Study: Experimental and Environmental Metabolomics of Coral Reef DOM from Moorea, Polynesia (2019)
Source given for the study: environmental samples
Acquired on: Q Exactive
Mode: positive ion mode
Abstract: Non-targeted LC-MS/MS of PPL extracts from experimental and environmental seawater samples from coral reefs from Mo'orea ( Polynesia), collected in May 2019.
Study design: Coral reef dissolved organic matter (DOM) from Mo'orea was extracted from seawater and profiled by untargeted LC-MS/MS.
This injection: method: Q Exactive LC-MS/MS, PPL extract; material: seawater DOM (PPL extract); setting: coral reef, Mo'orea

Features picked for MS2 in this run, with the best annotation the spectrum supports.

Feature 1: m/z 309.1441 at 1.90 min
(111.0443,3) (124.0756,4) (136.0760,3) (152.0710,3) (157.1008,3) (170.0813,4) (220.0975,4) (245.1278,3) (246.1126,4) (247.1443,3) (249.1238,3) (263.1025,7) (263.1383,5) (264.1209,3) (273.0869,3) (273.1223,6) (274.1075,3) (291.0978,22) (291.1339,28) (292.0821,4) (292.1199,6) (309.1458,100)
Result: The ion is C15H21N2O5+.
Assigned peaks: 309.1458 precursor | 291.1339 C15H19N2O4+ loss of H2O | 274.1075 C15H16NO4+ loss of H2O + NH3 | 263.1383 C14H19N2O3+ loss of CH2O2 | 263.1025 C13H15N2O4+ loss of C2H6O | 249.1238 C13H17N2O3+ loss of C2H4O2 | 247.1443 C14H19N2O2+ loss of CH2O3 | 246.1126 C14H16NO3+ loss of CH5NO2 | 245.1278 C14H17N2O2+ loss of CH2O2 + H2O | 220.0975 C12H14NO3+ loss of C3H7NO2 | 170.0813 C8H12NO3+ | 157.1008 C12H13+ | 152.0710 C8H10NO2+ | 136.0760 C8H10NO+ | 124.0756 C7H10NO+ | 111.0443 C6H7O2+

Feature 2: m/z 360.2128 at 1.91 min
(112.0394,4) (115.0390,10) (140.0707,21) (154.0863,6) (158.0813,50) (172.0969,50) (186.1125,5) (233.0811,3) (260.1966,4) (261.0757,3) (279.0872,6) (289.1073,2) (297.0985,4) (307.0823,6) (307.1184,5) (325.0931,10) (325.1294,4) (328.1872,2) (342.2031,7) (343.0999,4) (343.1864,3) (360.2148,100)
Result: The ion is C16H30N3O6+. Class: Carboxylic acids and derivatives.
Assigned peaks: 360.2148 precursor | 343.1864 C16H27N2O6+ loss of NH3 | 342.2031 C16H28N3O5+ loss of H2O | 328.1872 C15H26N3O5+ loss of CH4O | 260.1966 C12H26N3O3+ | 186.1125 C9H16NO3+ | 172.0969 C8H14NO3+ | 158.0813 C7H12NO3+ | 154.0863 C8H12NO2+ | 140.0707 C7H10NO2+ | 115.0390 C5H7O3+ | 112.0394 C5H6NO2+

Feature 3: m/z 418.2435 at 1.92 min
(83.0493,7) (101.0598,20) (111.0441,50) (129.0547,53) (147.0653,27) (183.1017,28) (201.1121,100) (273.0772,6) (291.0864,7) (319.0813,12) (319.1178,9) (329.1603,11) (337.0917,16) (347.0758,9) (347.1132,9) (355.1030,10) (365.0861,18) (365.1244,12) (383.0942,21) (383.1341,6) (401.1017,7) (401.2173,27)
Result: The ion is C20H36NO8+.
Assigned peaks: 401.2173 C20H33O8+ loss of NH3 | 329.1603 C16H25O7+ loss of C4H11NO | 201.1121 C10H17O4+ | 183.1017 C10H15O3+ | 147.0653 C6H11O4+ | 129.0547 C6H9O3+ | 111.0441 C6H7O2+ | 101.0598 C5H9O2+ | 83.0493 C5H7O+

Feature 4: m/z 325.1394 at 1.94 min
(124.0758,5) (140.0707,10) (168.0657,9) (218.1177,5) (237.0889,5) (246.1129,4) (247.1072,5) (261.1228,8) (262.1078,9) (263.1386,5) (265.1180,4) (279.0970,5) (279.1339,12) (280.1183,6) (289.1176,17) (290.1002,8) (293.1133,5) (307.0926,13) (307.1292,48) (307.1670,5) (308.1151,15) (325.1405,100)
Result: The ion is C15H21N2O6+.
Assigned peaks: 325.1405 precursor | 307.1292 C15H19N2O5+ loss of H2O | 293.1133 C14H17N2O5+ loss of CH4O | 289.1176 C15H17N2O4+ loss of 2 H2O | 280.1183 C14H18NO5+ loss of CH3NO | 279.1339 C14H19N2O4+ loss of CH2O2 | 279.0970 C13H15N2O5+ loss of C2H6O | 265.1180 C13H17N2O4+ loss of C2H4O2 | 263.1386 C14H19N2O3+ loss of CH2O3 | 262.1078 C14H16NO4+ loss of CH5NO2 | 261.1228 C14H17N2O3+ loss of CH2O2 + H2O | 247.1072 C13H15N2O3+ loss of C2H6O3 | 246.1129 C14H16NO3+ loss of CH5NO3 | 218.1177 C13H16NO2+ | 168.0657 C8H10NO3+ | 140.0707 C7H10NO2+ | 124.0758 C7H10NO+

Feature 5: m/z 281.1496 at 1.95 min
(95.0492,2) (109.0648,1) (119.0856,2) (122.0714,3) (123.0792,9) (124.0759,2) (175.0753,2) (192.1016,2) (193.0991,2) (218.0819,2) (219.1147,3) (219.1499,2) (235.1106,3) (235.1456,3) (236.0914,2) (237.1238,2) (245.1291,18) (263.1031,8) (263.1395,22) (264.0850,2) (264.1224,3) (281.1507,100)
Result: The ion is C14H21N2O4+.
Assigned peaks: 281.1507 precursor | 264.1224 C14H18NO4+ loss of NH3 | 263.1395 C14H19N2O3+ loss of H2O | 245.1291 C14H17N2O2+ loss of 2 H2O | 237.1238 C12H17N2O3+ loss of C2H4O | 236.0914 C12H14NO4+ loss of C2H7N | 219.1499 C13H19N2O+ loss of CH2O3 | 218.0819 C12H12NO3+ loss of C2H9NO | 192.1016 C11H14NO2+ loss of C3H7NO2 | 175.0753 C11H11O2+ | 124.0759 C7H10NO+ | 119.0856 C9H11+ | 109.0648 C7H9O+ | 95.0492 C6H7O+

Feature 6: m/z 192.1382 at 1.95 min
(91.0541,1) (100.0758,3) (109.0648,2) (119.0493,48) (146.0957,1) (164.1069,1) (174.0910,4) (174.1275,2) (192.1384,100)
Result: The ion is C12H18NO+. Class: Benzene and substituted derivatives.
Assigned peaks: 192.1384 precursor | 174.1275 C12H16N+ loss of H2O | 119.0493 C8H7O+ loss of C4H11N | 100.0758 C5H10NO+ loss of C7H8

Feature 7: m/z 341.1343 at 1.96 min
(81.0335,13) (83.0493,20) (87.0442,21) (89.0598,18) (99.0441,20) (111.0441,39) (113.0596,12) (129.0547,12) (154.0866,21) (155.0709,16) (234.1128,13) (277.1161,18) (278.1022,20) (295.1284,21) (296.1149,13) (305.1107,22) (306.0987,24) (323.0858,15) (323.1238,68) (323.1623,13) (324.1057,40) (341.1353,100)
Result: The ion is C15H21N2O7+.
Assigned peaks: 341.1353 precursor | 323.1238 C15H19N2O6+ loss of H2O | 295.1284 C14H19N2O5+ loss of CH2O2 | 278.1022 C14H16NO5+ loss of CH5NO2 | 234.1128 C13H16NO3+ | 155.0709 C8H11O3+ | 154.0866 C8H12NO2+ | 129.0547 C6H9O3+ | 113.0596 C6H9O2+ | 111.0441 C6H7O2+ | 99.0441 C5H7O2+ | 89.0598 C4H9O2+ | 87.0442 C4H7O2+ | 83.0493 C5H7O+ | 81.0335 C5H5O+

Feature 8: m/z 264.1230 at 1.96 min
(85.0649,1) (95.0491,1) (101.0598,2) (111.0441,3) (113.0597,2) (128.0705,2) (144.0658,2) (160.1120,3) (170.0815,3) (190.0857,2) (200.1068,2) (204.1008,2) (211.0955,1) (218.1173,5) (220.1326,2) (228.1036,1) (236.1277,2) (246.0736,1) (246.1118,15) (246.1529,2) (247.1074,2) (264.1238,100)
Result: The ion is C14H18NO4+.
Assigned peaks: 264.1238 precursor | 246.1118 C14H16NO3+ loss of H2O | 236.1277 C13H18NO3+ loss of CO | 220.1326 C13H18NO2+ loss of CO2 | 218.1173 C13H16NO2+ loss of CH2O2 | 200.1068 C13H14NO+ loss of CH2O2 + H2O | 190.0857 C11H12NO2+ loss of C3H6O2 | 170.0815 C8H12NO3+ loss of C6H6O | 160.1120 C11H14N+ | 144.0658 C6H10NO3+ | 128.0705 C6H10NO2+ | 113.0597 C6H9O2+ | 111.0441 C6H7O2+ | 101.0598 C5H9O2+ | 95.0491 C6H7O+ | 85.0649 C5H9O+
